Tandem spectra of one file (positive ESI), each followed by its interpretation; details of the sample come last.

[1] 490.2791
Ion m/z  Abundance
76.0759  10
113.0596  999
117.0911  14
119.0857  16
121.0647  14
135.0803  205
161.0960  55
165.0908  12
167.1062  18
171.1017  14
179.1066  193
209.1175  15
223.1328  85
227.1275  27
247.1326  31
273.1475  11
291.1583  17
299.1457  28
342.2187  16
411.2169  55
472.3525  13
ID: Ion C27H40NO7+, likely [M+NH4]+ of C27H36O7; structure open. Likely class: Benzene and substituted derivatives. Estimated probability 0.91. Elutes at 4.5 min.
Peaks:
  113.0596 C6H9O2+
  135.0803 C9H11O+
  161.0960 C11H13O+
  179.1066 C11H15O2+
  223.1328 C13H19O3+
  411.2169 C25H31O5+ (C2H9NO2 lost)

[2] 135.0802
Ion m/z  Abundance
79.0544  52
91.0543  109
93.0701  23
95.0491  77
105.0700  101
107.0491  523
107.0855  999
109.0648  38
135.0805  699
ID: The ion is C9H11O+. Possibly formed in the source. Estimated probability 1.00. Elutes at 4.6 min.
Peaks:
  79.0544 C6H7+ (C3H4O lost)
  91.0543 C7H7+ (C2H4O lost)
  95.0491 C6H7O+ (C3H4 lost)
  105.0700 C8H9+ (CH2O lost)
  107.0491 C7H7O+ (C2H4 lost)
  107.0855 C8H11+ (CO lost)
  135.0805 C9H11O+ precursor

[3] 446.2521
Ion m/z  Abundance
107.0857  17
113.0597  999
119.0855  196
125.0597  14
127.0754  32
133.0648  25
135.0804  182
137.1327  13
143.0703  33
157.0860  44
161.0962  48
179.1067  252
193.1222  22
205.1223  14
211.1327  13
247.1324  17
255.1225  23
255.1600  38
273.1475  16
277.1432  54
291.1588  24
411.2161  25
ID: Ion C25H36NO6+, likely [M+NH4]+ of C25H32O6; structure open. Likely class: Benzene and substituted derivatives. Estimated probability 0.91. Elutes at 4.6 min.
Ranked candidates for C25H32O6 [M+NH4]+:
  17% C=C(C)C(=O)OCCOCCOc1ccc(C(C)(C)c2ccc(OCCO)cc2)cc1
  15% C=C(C)C(=O)OCCOc1ccc(C(C)(C)c2ccc(OCCOCCO)cc2)cc1 (in silico)
  68% other
Peaks:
  113.0597 C6H9O2+
  119.0855 C9H11+
  135.0804 C9H11O+
  157.0860 C8H13O3+
  161.0962 C11H13O+
  179.1067 C11H15O2+
  277.1432 C16H21O4+

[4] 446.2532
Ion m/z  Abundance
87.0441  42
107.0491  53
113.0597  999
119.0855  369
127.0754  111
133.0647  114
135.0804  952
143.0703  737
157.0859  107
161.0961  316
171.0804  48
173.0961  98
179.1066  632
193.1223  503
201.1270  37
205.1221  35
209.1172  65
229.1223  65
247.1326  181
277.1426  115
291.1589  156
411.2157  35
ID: Ion C25H36NO6+, likely [M+NH4]+ of C25H32O6; structure open. Likely class: Benzene and substituted derivatives. Estimated probability 0.96. Elutes at 4.6 min.
Ranked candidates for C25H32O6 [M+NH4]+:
  43% C=C(C)C(=O)OCCOCCOc1ccc(C(C)(C)c2ccc(OCCO)cc2)cc1
  57% other
Peaks:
  87.0441 C4H7O2+
  107.0491 C7H7O+
  113.0597 C6H9O2+
  119.0855 C9H11+
  127.0754 C7H11O2+
  133.0647 C9H9O+
  135.0804 C9H11O+
  143.0703 C7H11O3+
  157.0859 C8H13O3+
  161.0961 C11H13O+
  171.0804 C12H11O+
  173.0961 C12H13O+
  179.1066 C11H15O2+
  193.1223 C12H17O2+
  209.1172 C12H17O3+
  229.1223 C15H17O2+
  247.1326 C15H19O3+
  277.1426 C16H21O4+
  291.1589 C17H23O4+

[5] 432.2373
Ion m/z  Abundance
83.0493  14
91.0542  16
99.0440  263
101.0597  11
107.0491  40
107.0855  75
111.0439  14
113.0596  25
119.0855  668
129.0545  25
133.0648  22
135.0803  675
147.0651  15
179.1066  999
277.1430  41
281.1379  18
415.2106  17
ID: Ion C24H34NO6+, likely [M+NH4]+ of C24H30O6; structure open. Estimated probability 0.95. Elutes at 4.6 min.
Peaks:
  99.0440 C5H7O2+
  107.0491 C7H7O+
  107.0855 C8H11+
  119.0855 C9H11+
  135.0803 C9H11O+
  179.1066 C11H15O2+
  277.1430 C16H21O4+

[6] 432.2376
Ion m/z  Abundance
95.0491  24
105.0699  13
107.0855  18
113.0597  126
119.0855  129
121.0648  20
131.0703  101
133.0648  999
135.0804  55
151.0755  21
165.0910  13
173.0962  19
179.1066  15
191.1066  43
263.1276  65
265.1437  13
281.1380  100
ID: The ion is C24H34NO6+. Likely class: Benzene and substituted derivatives. Estimated probability 0.99. Elutes at 4.8 min.
Peaks:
  113.0597 C6H9O2+
  119.0855 C9H11+
  131.0703 C6H11O3+
  133.0648 C9H9O+
  135.0804 C9H11O+
  191.1066 C12H15O2+
  263.1276 C15H19O4+
  281.1380 C15H21O5+

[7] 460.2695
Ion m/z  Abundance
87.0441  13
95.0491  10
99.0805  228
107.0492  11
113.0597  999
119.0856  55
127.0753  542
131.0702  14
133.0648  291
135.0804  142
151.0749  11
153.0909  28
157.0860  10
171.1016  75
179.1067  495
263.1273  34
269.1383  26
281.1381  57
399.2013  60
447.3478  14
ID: Ion C26H38NO6+, likely [M+NH4]+ of C26H34O6; structure open. Likely class: Benzene and substituted derivatives. Estimated probability 0.95. Elutes at 4.8 min.
Ranked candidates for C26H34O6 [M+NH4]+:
  15% CC(=O)CCCCC(=O)OCCOc1ccc(C(C)(C)c2ccc(OCCO)cc2)cc1 (in silico)
  85% other
Peaks:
  99.0805 C6H11O+
  113.0597 C6H9O2+
  119.0856 C9H11+
  127.0753 C7H11O2+
  133.0648 C9H9O+
  135.0804 C9H11O+
  171.1016 C9H15O3+
  179.1067 C11H15O2+
  281.1381 C15H21O5+

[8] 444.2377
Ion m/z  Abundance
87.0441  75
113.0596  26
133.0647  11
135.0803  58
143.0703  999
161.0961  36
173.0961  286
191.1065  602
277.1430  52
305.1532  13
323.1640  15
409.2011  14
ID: The ion is C25H34NO6+. Likely class: Benzene and substituted derivatives. Estimated probability 1.00. Elutes at 4.8 min.
Peaks:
  87.0441 C4H7O2+
  135.0803 C9H11O+
  143.0703 C7H11O3+
  173.0961 C12H13O+
  191.1065 C12H15O2+
  277.1430 C16H21O4+

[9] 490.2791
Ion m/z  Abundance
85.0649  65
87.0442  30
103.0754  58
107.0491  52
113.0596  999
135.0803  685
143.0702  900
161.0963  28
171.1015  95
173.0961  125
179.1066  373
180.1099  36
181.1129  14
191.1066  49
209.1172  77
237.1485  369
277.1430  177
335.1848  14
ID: Ion C27H40NO7+, likely [M+NH4]+ of C27H36O7; structure open. Likely class: Benzene and substituted derivatives. Estimated probability 0.99. Elutes at 4.8 min.
Ranked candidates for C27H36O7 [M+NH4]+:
  15% C=C(C)C(=O)OCC(O)COc1ccc(C(C)(C)c2ccc(OCC(O)COCC)cc2)cc1 (in silico)
  85% other
Peaks:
  85.0649 C5H9O+
  103.0754 C5H11O2+
  107.0491 C7H7O+
  113.0596 C6H9O2+
  135.0803 C9H11O+
  143.0702 C7H11O3+
  171.1015 C9H15O3+
  173.0961 C12H13O+
  179.1066 C11H15O2+
  191.1066 C12H15O2+
  209.1172 C12H17O3+
  237.1485 C14H21O3+
  277.1430 C16H21O4+

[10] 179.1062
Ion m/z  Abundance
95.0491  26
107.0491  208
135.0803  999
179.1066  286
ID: The ion is C11H15O2+. Possibly formed in the source. Estimated probability 0.99. Elutes at 4.9 min.
Peaks:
  107.0491 C7H7O+ (C4H8O lost)
  135.0803 C9H11O+ (C2H4O lost)
  179.1066 C11H15O2+ precursor

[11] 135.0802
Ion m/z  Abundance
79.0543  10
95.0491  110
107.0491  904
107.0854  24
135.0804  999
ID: The ion is C9H11O+. Likely class: Phenol ethers. Estimated probability 1.00. Elutes at 4.9 min.
Peaks:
  95.0491 C6H7O+ (C3H4 lost)
  107.0491 C7H7O+ (C2H4 lost)
  135.0804 C9H11O+ precursor

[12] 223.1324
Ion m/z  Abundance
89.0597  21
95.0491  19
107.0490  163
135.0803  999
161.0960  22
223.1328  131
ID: The ion is C13H19O3+. Estimated probability 1.00. Elutes at 4.9 min.
Peaks:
  107.0490 C7H7O+
  135.0803 C9H11O+ (C4H8O2 lost)
  223.1328 C13H19O3+ precursor

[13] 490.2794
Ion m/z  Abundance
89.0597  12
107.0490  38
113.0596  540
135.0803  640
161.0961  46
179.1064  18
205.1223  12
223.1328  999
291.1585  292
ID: Ion C27H40NO7+, likely [M+NH4]+ of C27H36O7; structure open. Likely class: Benzene and substituted derivatives. Estimated probability 0.96. Elutes at 4.9 min.
Peaks:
  113.0596 C6H9O2+
  135.0803 C9H11O+
  161.0961 C11H13O+
  223.1328 C13H19O3+
  291.1585 C17H23O4+

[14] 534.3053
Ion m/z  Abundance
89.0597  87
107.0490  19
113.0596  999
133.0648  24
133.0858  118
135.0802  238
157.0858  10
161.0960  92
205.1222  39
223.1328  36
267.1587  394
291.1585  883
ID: Ion C29H44NO8+, likely [M+NH4]+ of C29H40O8; structure open. Likely class: Benzene and substituted derivatives. Estimated probability 0.96. Elutes at 4.9 min.
Ranked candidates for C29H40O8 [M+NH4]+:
  21% C=C(C)C(=O)OCCOCCOc1ccc(C(C)(C)c2ccc(OCCOCCOCCO)cc2)cc1 (in silico)
  79% other
Peaks:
  113.0596 C6H9O2+
  135.0802 C9H11O+
  161.0960 C11H13O+
  267.1587 C15H23O4+
  291.1585 C17H23O4+

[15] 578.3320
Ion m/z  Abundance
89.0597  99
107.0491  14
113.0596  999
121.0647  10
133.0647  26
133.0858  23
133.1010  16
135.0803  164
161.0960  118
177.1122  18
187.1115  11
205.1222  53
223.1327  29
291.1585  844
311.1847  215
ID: Ion C31H48NO9+, likely [M+NH4]+ of C31H44O9; structure open. Likely class: Benzene and substituted derivatives. Estimated probability 0.94. Elutes at 4.9 min.
Ranked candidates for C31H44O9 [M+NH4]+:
  19% C=C(C)C(=O)OCCOCCOc1ccc(C(C)(C)c2ccc(OCCOCCOCCOCCO)cc2)cc1 (in silico)
  81% other
Peaks:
  113.0596 C6H9O2+
  135.0803 C9H11O+
  161.0960 C11H13O+
  205.1222 C13H17O2+
  291.1585 C17H23O4+
  311.1847 C17H27O5+

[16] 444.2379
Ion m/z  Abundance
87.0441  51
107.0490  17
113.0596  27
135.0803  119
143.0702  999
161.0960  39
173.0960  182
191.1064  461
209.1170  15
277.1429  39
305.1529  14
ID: The ion is C25H34NO6+. Likely class: Benzene and substituted derivatives. Estimated probability 1.00. Elutes at 5.0 min.
Peaks:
  87.0441 C4H7O2+
  135.0803 C9H11O+
  143.0702 C7H11O3+
  173.0960 C12H13O+
  191.1064 C12H15O2+

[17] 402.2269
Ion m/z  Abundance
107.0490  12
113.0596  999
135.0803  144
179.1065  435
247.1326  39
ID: The ion is C23H32NO5+. Likely class: Benzene and substituted derivatives. Estimated probability 1.00. Elutes at 5.0 min.
Peaks:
  113.0596 C6H9O2+
  135.0803 C9H11O+
  179.1065 C11H15O2+

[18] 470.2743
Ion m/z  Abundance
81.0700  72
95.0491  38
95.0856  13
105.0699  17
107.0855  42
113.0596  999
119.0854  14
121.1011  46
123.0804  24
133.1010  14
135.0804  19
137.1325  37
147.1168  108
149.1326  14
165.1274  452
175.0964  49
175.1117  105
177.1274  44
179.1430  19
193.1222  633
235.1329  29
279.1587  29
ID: Ion C24H40NO8+, likely [M+NH4]+ of C24H36O8; structure open. Estimated probability 0.95. Elutes at 5.0 min.
Peaks:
  81.0700 C6H9+
  107.0855 C8H11+
  113.0596 C6H9O2+
  121.1011 C9H13+
  147.1168 C11H15+
  165.1274 C11H17O+
  175.0964 C8H15O4+
  175.1117 C12H15O+
  177.1274 C12H17O+
  193.1222 C12H17O2+

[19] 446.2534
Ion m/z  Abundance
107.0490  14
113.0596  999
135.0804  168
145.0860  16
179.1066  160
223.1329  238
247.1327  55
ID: The ion is C25H36NO6+. Likely class: Benzene and substituted derivatives. Estimated probability 1.00. Elutes at 5.0 min.
Peaks:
  113.0596 C6H9O2+
  135.0804 C9H11O+
  179.1066 C11H15O2+
  223.1329 C13H19O3+
  247.1327 C15H19O3+

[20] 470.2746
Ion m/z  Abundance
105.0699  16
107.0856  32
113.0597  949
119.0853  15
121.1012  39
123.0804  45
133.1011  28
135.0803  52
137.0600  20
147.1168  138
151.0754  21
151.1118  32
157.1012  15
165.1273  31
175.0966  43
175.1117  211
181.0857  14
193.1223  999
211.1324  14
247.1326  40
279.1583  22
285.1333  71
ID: Ion C24H40NO8+, likely [M+NH4]+ of C24H36O8; structure open. Estimated probability 0.95. Elutes at 5.1 min.
Peaks:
  113.0597 C6H9O2+
  123.0804 C8H11O+
  135.0803 C9H11O+
  147.1168 C11H15+
  175.0966 C8H15O4+
  175.1117 C12H15O+
  193.1223 C12H17O2+
  285.1333 C14H21O6+

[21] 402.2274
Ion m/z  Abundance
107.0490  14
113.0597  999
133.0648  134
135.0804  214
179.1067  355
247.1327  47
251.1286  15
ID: Ion C23H32NO5+, likely [M+NH4]+ of C23H28O5; structure open. Likely class: Benzene and substituted derivatives. Estimated probability 0.99. Elutes at 5.1 min.
Ranked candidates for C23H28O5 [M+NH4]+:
  20% C=C(C)C(=O)OCCOc1ccc(C(C)(C)c2ccc(OCCO)cc2)cc1 (in silico)
  80% other
Peaks:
  113.0597 C6H9O2+
  133.0648 C9H9O+
  135.0804 C9H11O+
  179.1067 C11H15O2+
  247.1327 C15H19O3+

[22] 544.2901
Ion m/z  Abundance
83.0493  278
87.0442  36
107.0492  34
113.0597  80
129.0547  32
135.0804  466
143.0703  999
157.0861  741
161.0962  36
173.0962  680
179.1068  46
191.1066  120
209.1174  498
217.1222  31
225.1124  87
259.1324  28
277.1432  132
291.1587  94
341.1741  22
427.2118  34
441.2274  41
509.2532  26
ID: Ion C30H42NO8+, likely [M+NH4]+ of C30H38O8; structure open. Likely class: Benzene and substituted derivatives. Estimated probability 1.00. Elutes at 5.2 min.
Ranked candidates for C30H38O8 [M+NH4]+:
  13% C=C(C)C(=O)OCC(O)COc1ccc(C(C)(C)c2ccc(OCC(O)COC(=O)C(=C)CC)cc2)cc1 (in silico)
  87% other
Peaks:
  83.0493 C5H7O+
  113.0597 C6H9O2+
  135.0804 C9H11O+
  143.0703 C7H11O3+
  157.0861 C8H13O3+
  173.0962 C12H13O+
  179.1068 C11H15O2+
  191.1066 C12H15O2+
  209.1174 C12H17O3+
  225.1124 C12H17O4+
  277.1432 C16H21O4+
  291.1587 C17H23O4+
  441.2274 C26H33O6+

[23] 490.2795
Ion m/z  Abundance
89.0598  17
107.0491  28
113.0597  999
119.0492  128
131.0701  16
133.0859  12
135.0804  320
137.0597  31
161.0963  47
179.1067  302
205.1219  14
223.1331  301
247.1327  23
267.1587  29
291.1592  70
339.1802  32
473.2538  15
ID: Ion C27H40NO7+, likely [M+NH4]+ of C27H36O7; structure open. Likely class: Benzene and substituted derivatives. Estimated probability 0.94. Elutes at 5.2 min.
Peaks:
  113.0597 C6H9O2+
  119.0492 C8H7O+
  135.0804 C9H11O+
  161.0963 C11H13O+
  179.1067 C11H15O2+
  223.1331 C13H19O3+
  291.1592 C17H23O4+

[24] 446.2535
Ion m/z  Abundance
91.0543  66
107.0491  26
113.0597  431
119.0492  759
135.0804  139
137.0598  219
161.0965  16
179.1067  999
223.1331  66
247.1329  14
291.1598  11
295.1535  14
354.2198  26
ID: The ion is C25H36NO6+. Likely class: Benzene and substituted derivatives. Estimated probability 1.00. Elutes at 5.3 min.
Peaks:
  91.0543 C7H7+
  113.0597 C6H9O2+
  119.0492 C8H7O+
  135.0804 C9H11O+
  137.0598 C8H9O2+
  179.1067 C11H15O2+
  223.1331 C13H19O3+

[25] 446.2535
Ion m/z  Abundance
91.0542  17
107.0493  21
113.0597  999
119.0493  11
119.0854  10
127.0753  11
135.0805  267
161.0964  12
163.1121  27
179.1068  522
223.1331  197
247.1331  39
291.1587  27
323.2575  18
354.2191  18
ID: The ion is C25H36NO6+. Likely class: Benzene and substituted derivatives. Estimated probability 1.00. Elutes at 5.4 min.
Peaks:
  113.0597 C6H9O2+
  135.0805 C9H11O+
  179.1068 C11H15O2+
  223.1331 C13H19O3+

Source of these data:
Source: Homo sapiens
Instrument: Q Exactive
Run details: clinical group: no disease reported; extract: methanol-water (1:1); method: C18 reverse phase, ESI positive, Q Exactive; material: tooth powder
Data set: phase2 1000 teeth
